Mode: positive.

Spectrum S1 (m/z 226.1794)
43.055 (0.76) <C3H7+>
44.013 (0.25) <CH2NO+>
55.018 (0.46) <C3H3O+>
55.054 (1.00) <C4H7+>
57.033 (0.32) <C3H5O+>
57.069 (0.13) <C4H9+>
67.055 (0.37) <C5H7+>
69.069 (0.46) <C5H9+>
71.085 (0.38) <C5H11+>
79.053 (0.87) <C6H7+>
81.069 (0.74) <C6H9+>
83.084 (0.21)
91.054 (0.41) <C7H7+>
93.071 (0.55)
95.085 (0.98) <C7H11+>
97.066 (0.59)
97.102 (0.18)
105.070 (0.32) <C8H9+>
107.084 (0.83)
111.078 (0.73)
114.096 (0.16)
121.102 (0.14)
123.079 (0.27)
127.076 (0.53)
128.106 (0.15)
131.088 (0.40)
163.144 (0.20)
180.174 (0.58) <C12H22N+ loss of CH2O2>
Best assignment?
Ion formula C13H24NO2+; adduct and structure open. Confidence 1.00. tR 0.4 min.

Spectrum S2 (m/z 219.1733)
57.070 (0.80) <C4H9+>
59.049 (0.25) <C3H7O+>
83.048 (0.09)
95.087 (0.14)
107.050 (0.08) <C7H7O+>
125.048 (0.04)
125.095 (0.06) <C8H13O+ loss of C7H10>
135.081 (0.41) <C9H11O+ loss of C6H12>
135.116 (0.03)
150.914 (0.05)
163.079 (0.13)
163.110 (0.28)
163.145 (0.03)
203.142 (0.10) <C14H19O+ loss of CH4>
219.174 (1.00) <C15H23O+ (precursor)>
Annotation?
Ion formula C15H23O+; adduct and structure open. Confidence 0.95. tR 0.4 min.

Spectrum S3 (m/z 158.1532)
41.039 (0.28) <C3H5+>
46.029 (0.79) <CH4NO+>
53.039 (0.06) <C4H5+>
57.070 (1.00) <C4H9+>
71.048 (0.07) <C4H7O+ loss of C5H13N>
102.090 (0.12)
129.059 (0.03)
130.041 (0.11)
158.152 (0.17) <C9H20NO+ (precursor)>
Identity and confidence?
C9H20NO+; most likely C9H19NO as [M+H]+. No structure assigned. Likely class: Carboxylic acids and derivatives. Confidence 0.98. tR 0.6 min.

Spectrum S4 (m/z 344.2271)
45.034 (0.51) <C2H5O+>
45.043 (0.21)
57.033 (0.10) <C3H5O+>
71.048 (0.12) <C4H7O+>
79.054 (0.14) <C6H7+>
88.075 (0.17)
89.060 (1.00) <C4H9O2+ from *CCOCCO>
90.063 (0.05)
97.062 (0.07)
106.085 (0.12)
126.010 (0.05)
133.086 (0.80) <C6H13O3+ from *CCOCCOCCO>
151.096 (0.08) <C6H15O4+ from *OCCOCCOCCO>
167.067 (0.09)
177.108 (0.04)
210.189 (0.03)
227.209 (0.07)
238.179 (0.07)
281.182 (0.05)
283.260 (0.08)
306.107 (0.05)
308.227 (0.07)
327.199 (0.14)
331.912 (0.05)
What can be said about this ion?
C14H30O8, seen as [M+NH4]+; assigned to heptaethylene glycol, OCCOCCOCCOCCOCCOCCOCCO. Likely class: Organooxygen compounds. Confidence 0.92. tR 0.7 min.
Structure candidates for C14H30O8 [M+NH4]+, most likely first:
  0.92 heptaethylene glycol, OCCOCCOCCOCCOCCOCCOCCO
  0.08 something else

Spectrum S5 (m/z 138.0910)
41.039 (0.04) <C3H5+ loss of C5H7NO>
42.034 (0.03) <C2H4N+ loss of C6H8O>
43.018 (0.07) <C2H3O+ loss of C6H9N>
69.070 (0.04) <C5H9+ loss of C3H3NO>
79.054 (0.03) <C6H7+ loss of C2H5NO>
80.057 (0.02)
82.064 (0.03)
93.070 (0.08) <C7H9+ loss of CH3NO>
94.066 (0.03) <C6H8N+ loss of C2H4O>
95.072 (0.10)
96.080 (0.04) <C6H10N+ loss of C2H2O>
110.095 (0.04) <C7H12N+ loss of CO>
120.080 (0.03) <C8H10N+ loss of H2O>
121.088 (0.61) <C8H11N+•>
122.060 (0.04) <C7H8NO+ loss of CH4>
123.068 (0.09) <C7H9NO+•>
138.092 (1.00) <C8H12NO+ (precursor)>
Best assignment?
C8H12NO+; most likely C8H11NO as [M+H]+. No structure assigned. Confidence 0.73. tR 0.7 min.
Structure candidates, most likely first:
  0.25 2,4,6-Trimethylpyridine 1-oxide, Cc1cc(C)[n+]([O-])c(C)c1 as [M+H]+
  0.13 1-hydroxy-2,4,5-trimethylpyridin-1-ium, Cc1cc(C)[n+](O)cc1C as [M]+
  0.09 1-hydroxy-2,3,6-trimethylpyridin-1-ium, Cc1ccc(C)[n+](O)c1C as [M]+
  0.07 1-hydroxy-2,3,4-trimethylpyridin-1-ium, Cc1cc[n+](O)c(C)c1C as [M]+
  0.04 2,3,5-trimethyl-1-oxidopyridin-1-ium, Cc1cc(C)c(C)[n+]([O-])c1 as [M+H]+
  0.42 something else

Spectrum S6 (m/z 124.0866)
42.034 (1.00) <C2H4N+ loss of C4H6N2>
66.036 (0.10)
79.055 (0.10)
80.041 (0.04)
83.060 (0.94) <C4H7N2+ loss of C2H3N>
84.045 (0.03)
106.064 (0.07)
107.060 (0.12) <C6H7N2+ loss of NH3>
124.086 (0.95) <C6H10N3+ (precursor)>
Which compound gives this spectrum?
Ion formula C6H10N3+; adduct and structure open. May be an in-source fragment. Confidence 1.00. tR 0.7 min.

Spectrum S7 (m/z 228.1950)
43.054 (0.07) <C3H7+>
55.054 (0.11) <C4H7+>
67.054 (0.45) <C5H7+>
69.070 (0.22) <C5H9+>
79.056 (0.11)
81.069 (0.50) <C6H9+>
83.085 (0.35) <C6H11+>
85.065 (0.07) <C5H9O+>
91.055 (0.03)
93.068 (0.14)
95.086 (1.00) <C7H11+>
97.092 (0.06)
109.101 (0.30) <C8H13+>
113.060 (0.06) <C6H9O2+>
141.088 (0.06)
149.132 (0.18) <C11H17+ loss of C2H9NO2>
163.145 (0.07)
168.101 (0.04)
175.149 (0.05)
193.146 (0.11)
Identity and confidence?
Ion formula C13H26NO2+; adduct and structure open. Confidence 1.00. tR 0.8 min.

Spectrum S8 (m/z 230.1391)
42.034 (0.14) <C2H4N+>
43.055 (0.04) <C3H7+>
44.051 (0.01)
57.070 (0.04) <C4H9+>
58.066 (0.03) <C3H8N+>
62.060 (0.02)
66.033 (0.01)
71.083 (0.02)
82.065 (0.04) <C5H8N+>
83.907 (0.01)
107.060 (0.23) <C6H7N2+>
108.042 (0.02)
124.086 (0.21)
148.087 (0.25) <C8H10N3+ loss of C4H6N2>
149.081 (0.04)
172.089 (0.03)
203.104 (0.01)
212.104 (0.02)
230.140 (1.00) <C12H16N5+ (precursor)>
Which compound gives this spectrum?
Ion formula C12H16N5+; adduct and structure open. Likely class: Diazines. Confidence 0.94. tR 0.8 min.

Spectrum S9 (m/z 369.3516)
57.070 (0.15) <C4H9+>
69.070 (0.13) <C5H9+>
71.086 (0.18) <C5H11+>
81.070 (0.24) <C6H9+>
83.086 (0.23) <C6H11+>
93.070 (0.07) <C7H9+>
95.086 (0.43) <C7H11+>
97.101 (0.16) <C7H13+>
105.070 (0.08) <C8H9+>
107.085 (0.14) <C8H11+>
109.101 (0.42) <C8H13+>
111.117 (0.12) <C8H15+>
119.086 (0.10)
121.101 (0.16) <C9H13+>
123.117 (0.16) <C9H15+>
133.101 (0.14) <C10H13+>
135.116 (0.29) <C10H15+>
137.133 (0.07) <C10H17+>
147.116 (0.57) <C11H15+>
149.132 (0.13) <C11H17+>
161.132 (0.38) <C12H17+>
175.148 (0.28) <C13H19+>
189.164 (0.12) <C14H21+>
215.179 (0.11) <C16H23+>
243.209 (0.12)
259.240 (0.10) <C19H31+>
287.274 (0.08) <C21H35+ loss of C6H10>
369.351 (1.00) <C27H45+ (precursor)>
Which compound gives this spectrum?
Ion formula C27H45+; adduct and structure open. Likely class: Steroids and steroid derivatives. Confidence 1.00. tR 0.9 min.

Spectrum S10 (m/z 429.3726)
45.045 (0.05)
57.071 (0.15) <C4H9+>
71.086 (0.07) <C5H11+>
81.070 (0.05) <C6H9+>
85.101 (0.07) <C6H13+>
95.085 (0.06) <C7H11+>
139.075 (0.04)
149.094 (0.04)
163.110 (0.11)
165.091 (1.00) <C10H13O2+>
166.095 (0.04)
175.112 (0.07) <C12H15O+>
177.090 (0.09) <C11H13O2+>
191.105 (0.08) <C12H15O2+>
205.120 (0.09)
219.136 (0.03)
247.166 (0.04)
401.335 (0.03)
429.372 (0.30) <C29H49O2+ (precursor)>
Best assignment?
Ion formula C29H49O2+; adduct and structure open. Likely class: Prenol lipids. Confidence 0.99. tR 1.0 min.
Structure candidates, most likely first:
  0.12 Cc1c(C)c2c(c(C)c1O)C=CC(C)(CCCC(C)CCCC(C)CCCC(C)C)O2 as [M+H]+
  0.09 Tocopherylquinone, CC1=C(C)C(=O)C(CCC(C)(O)CCCC(C)CCCC(C)CCCC(C)C)=C(C)C1=O as [M+H-H2O]+
  0.04 Cc1c(C)c2c(c(C)c1O)CCC(C)(CCCC(C)CCCC(C)CCCC(C)(C)O)O2 as [M+H-H2O]+
  0.03 13-hydroxy-alpha-tocopherol, Cc1c(C)c2c(c(C)c1O)CCC(C)(CCCC(C)CCCC(C)CCCC(C)CO)O2 as [M+H-H2O]+
  0.72 something else

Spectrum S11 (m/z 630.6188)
45.033 (0.13) <C2H5O+>
45.046 (0.13)
59.062 (0.14)
79.055 (0.13) <C6H7+>
81.068 (0.14)
99.080 (0.24) <C6H11O+>
155.101 (0.16)
187.168 (0.13) <C11H23O2+>
195.137 (0.13) <C12H19O2+>
200.148 (0.22)
202.143 (0.40)
205.195 (0.13) <C15H25+>
223.064 (0.17)
262.252 (0.80) <C18H32N+>
264.270 (0.37) <C18H34N+>
281.245 (0.16)
282.277 (0.31) <C18H36NO+>
297.235 (0.32)
332.187 (0.12)
421.324 (0.14)
461.359 (0.13)
477.415 (0.15)
515.104 (0.13)
595.455 (0.12)
600.609 (0.14) <C41H78NO+ loss of CH2O>
612.606 (0.25) <C42H78NO+ loss of H2O>
613.475 (0.15)
630.615 (1.00) <C42H80NO2+ (precursor)>
Identity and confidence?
Level 3: Cer 42:2;O2 | C42H81NO3 | [M+H-H2O]+. Sum composition; the individual chains are not resolved. tR 1.0 min.

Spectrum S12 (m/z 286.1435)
69.070 (0.06) <C5H9+>
84.081 (0.04) <C5H10N+ tetrahydropyridinium (piperidine type)>
86.097 (0.04) <C5H12N+ from *N1CCCCC1>
112.076 (0.07) <C6H10NO+ from *C(=O)N1CCCCC1>
115.054 (0.07) <C9H7+>
135.044 (0.21) <C8H7O2+>
143.048 (0.06) <C10H7O+>
171.044 (0.06) <C11H7O2+>
173.059 (0.06) <C11H9O2+ from *C=CC=Cc1ccc2c(c1)OCO2>
201.054 (1.00) <C12H9O3+ from *C(=O)C=CC=Cc1ccc2c(c1)OCO2>
202.058 (0.03)
286.143 (0.30) <C17H20NO3+ (precursor)>
Annotation?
[M+H]+ of Piperine (C17H19NO3); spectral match. C(=CC=Cc1ccc2c(c1)OCO2)C(=O)N1CCCCC1 No standard was run, so an isomer is possible. Compound class: Alkaloids and derivatives. tR 1.0 min.

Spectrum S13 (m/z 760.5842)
184.073 (1.00) <C5H15NO4P+>
185.076 (0.06)
760.584 (0.91) <C42H83NO8P+ (precursor)>
Which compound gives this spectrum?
C42H83NO8P+; most likely C42H82NO8P as [M+H]+. No structure assigned. Likely class: Glycerophospholipids. Confidence 0.98. tR 1.0 min.

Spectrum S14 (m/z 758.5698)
184.073 (1.00) <C5H15NO4P+>
758.571 (0.86) <C42H81NO8P+ (precursor)>
Annotation?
C42H81NO8P+; most likely C42H80NO8P as [M+H]+. No structure assigned. Likely class: Glycerophospholipids. Confidence 0.94. tR 1.1 min.

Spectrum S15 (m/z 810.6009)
184.073 (1.00) <C5H15NO4P+>
185.073 (0.03)
810.601 (0.94) <C46H85NO8P+ (precursor)>
Which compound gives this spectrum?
Level 3: PC 38:4 | C46H84NO8P | [M+H]+. Sum composition; the individual chains are not resolved. tR 1.1 min.

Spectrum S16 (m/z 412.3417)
45.034 (0.41) <C2H5O+>
59.061 (0.06)
73.065 (0.04)
89.060 (0.57)
121.065 (0.12) <C8H9O+>
133.085 (0.43)
165.091 (0.04)
177.127 (0.17) <C12H17O+>
221.152 (0.40) <C14H21O2+>
222.154 (0.04)
227.126 (0.06) <C12H19O4+>
233.192 (0.06)
247.169 (0.04)
277.217 (0.09)
283.189 (1.00) <C16H27O4+>
284.195 (0.10)
339.253 (0.21) <C20H35O4+ loss of C4H11N>
Identity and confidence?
C24H46NO4+; most likely C24H42O4 as [M+NH4]+. No structure assigned. Likely class: Benzene and substituted derivatives. Confidence 0.95. tR 1.2 min.

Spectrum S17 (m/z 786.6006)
184.072 (1.00) <C5H15NO4P+>
185.078 (0.03)
786.600 (0.60) <C44H85NO8P+ (precursor)>
What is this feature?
Ion formula C44H85NO8P+; adduct and structure open. Likely class: Glycerophospholipids. Confidence 1.00. tR 1.2 min.

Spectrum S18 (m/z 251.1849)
41.040 (0.04)
45.034 (1.00) <C2H5O+>
55.054 (0.10) <C4H7+>
57.070 (0.19) <C4H9+>
59.050 (0.04) <C3H7O+>
89.060 (0.49) <C4H9O2+>
196.965 (0.07)
223.976 (0.30)
What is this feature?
C12H27O5+; most likely C12H26O5 as [M+H]+. No structure assigned. Likely class: Organooxygen compounds. Confidence 0.91. tR 1.2 min.
Structure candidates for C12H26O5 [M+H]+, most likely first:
  0.33 Tetraethyleneglycol monobutyl ether, CCCCOCCOCCOCCOCCO
  0.67 something else

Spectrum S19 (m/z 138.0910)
42.034 (0.02) <C2H4N+ loss of C6H8O>
43.019 (0.05)
67.055 (0.03)
79.054 (0.03) <C6H7+ loss of C2H5NO>
81.057 (0.05)
82.065 (0.04) <C5H8N+ loss of C3H4O>
91.053 (0.03)
93.068 (0.02)
94.066 (0.04) <C6H8N+ loss of C2H4O>
95.075 (0.15)
96.080 (0.06)
97.038 (0.02)
106.062 (0.03)
108.080 (0.03) <C7H10N+ loss of CH2O>
110.097 (0.04) <C7H12N+ loss of CO>
120.078 (0.04)
121.030 (0.02)
121.088 (0.40) <C8H11N+•>
122.060 (0.09) <C7H8NO+ loss of CH4>
123.069 (0.04)
138.091 (1.00) <C8H12NO+ (precursor)>
Annotation?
Ion formula C8H12NO+; adduct and structure open. Confidence 0.99. tR 1.2 min.
Structure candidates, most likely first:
  0.17 2,4,6-Trimethylpyridine 1-oxide, Cc1cc(C)[n+]([O-])c(C)c1 as [M+H]+
  0.09 1-hydroxy-3,4,5-trimethylpyridin-1-ium, Cc1c[n+](O)cc(C)c1C as [M]+
  0.09 1-hydroxy-2,3,4-trimethylpyridin-1-ium, Cc1cc[n+](O)c(C)c1C as [M]+
  0.08 1-hydroxy-2,3,6-trimethylpyridin-1-ium, Cc1ccc(C)[n+](O)c1C as [M]+
  0.04 2,4,5-trimethyl-1-oxidopyridin-1-ium, Cc1cc(C)[n+]([O-])cc1C as [M+H]+
  0.53 something else

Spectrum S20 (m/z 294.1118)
45.034 (0.18)
77.037 (0.04)
99.078 (0.03)
101.039 (0.04)
103.054 (0.63) <C8H7+>
117.069 (0.10) <C9H9+>
131.086 (0.04)
170.062 (0.04)
194.130 (0.05)
206.095 (0.33) <C15H12N+ loss of C3H4O3>
220.113 (0.07)
234.091 (0.36) <C16H12NO+ loss of C2H4O2>
276.101 (1.00) <C18H14NO2+ loss of H2O>
277.098 (0.07)
294.113 (0.33) <C18H16NO3+ (precursor)>
Which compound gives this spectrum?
[M+H]+ of C18H15NO3. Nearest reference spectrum oxaprozin, o1c(CCC(=O)O)nc(-c2ccccc2)c1-c1ccccc1; the fit is partial, so an isomer is as likely. (Organoheterocyclic compounds / Azoles). tR 1.3 min.

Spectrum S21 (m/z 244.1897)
57.034 (0.05) <C3H5O+>
57.068 (0.16)
58.036 (0.54)
69.069 (0.05)
70.066 (0.39) <C4H8N+>
71.049 (0.82) <C4H7O+>
79.055 (0.36) <C6H7+>
81.069 (1.00) <C6H9+>
83.086 (0.88) <C6H11+>
83.113 (0.04)
85.063 (0.16)
86.096 (0.24) <C5H12N+>
97.099 (0.19)
107.085 (0.30) <C8H11+>
112.074 (0.30)
125.098 (0.06)
131.086 (0.32) <C10H11+>
137.131 (0.13) <C10H17+>
142.085 (0.14) <C7H12NO2+>
148.090 (0.08)
163.143 (0.08)
169.083 (0.23)
170.051 (0.05)
170.082 (0.58)
184.110 (0.22)
201.117 (0.20)
209.153 (0.58) <C13H21O2+ loss of H2O + NH3>
226.182 (0.20)
Annotation?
Ion formula C13H26NO3+; adduct and structure open. Confidence 0.96. tR 1.4 min.

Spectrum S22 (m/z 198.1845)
41.038 (0.18) <C3H5+>
43.054 (0.46) <C3H7+>
55.054 (1.00) <C4H7+>
56.049 (0.08) <C3H6N+>
57.069 (0.27)
69.071 (0.78) <C5H9+>
71.087 (0.09)
72.079 (0.16)
79.054 (0.27) <C6H7+>
81.070 (0.21) <C6H9+>
83.083 (0.11)
96.086 (0.13)
97.065 (0.65) <C6H9O+>
97.098 (0.15)
100.113 (0.08) <C6H14N+ loss of C6H10O>
107.085 (0.21) <C8H11+ loss of C4H13NO>
109.099 (0.15)
111.081 (0.14)
120.080 (0.18)
124.075 (0.19)
135.068 (0.11)
135.116 (0.23) <C10H15+ loss of C2H9NO>
145.100 (0.14)
148.056 (0.18)
150.091 (0.15)
152.142 (0.61)
170.094 (0.11)
180.045 (0.19)
Best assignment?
Ion formula C12H24NO+; adduct and structure open. Confidence 1.00. tR 1.4 min.

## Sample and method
Source: Homo sapiens
Mass spectrometer: 6545 Q-TOF LC/MS
Data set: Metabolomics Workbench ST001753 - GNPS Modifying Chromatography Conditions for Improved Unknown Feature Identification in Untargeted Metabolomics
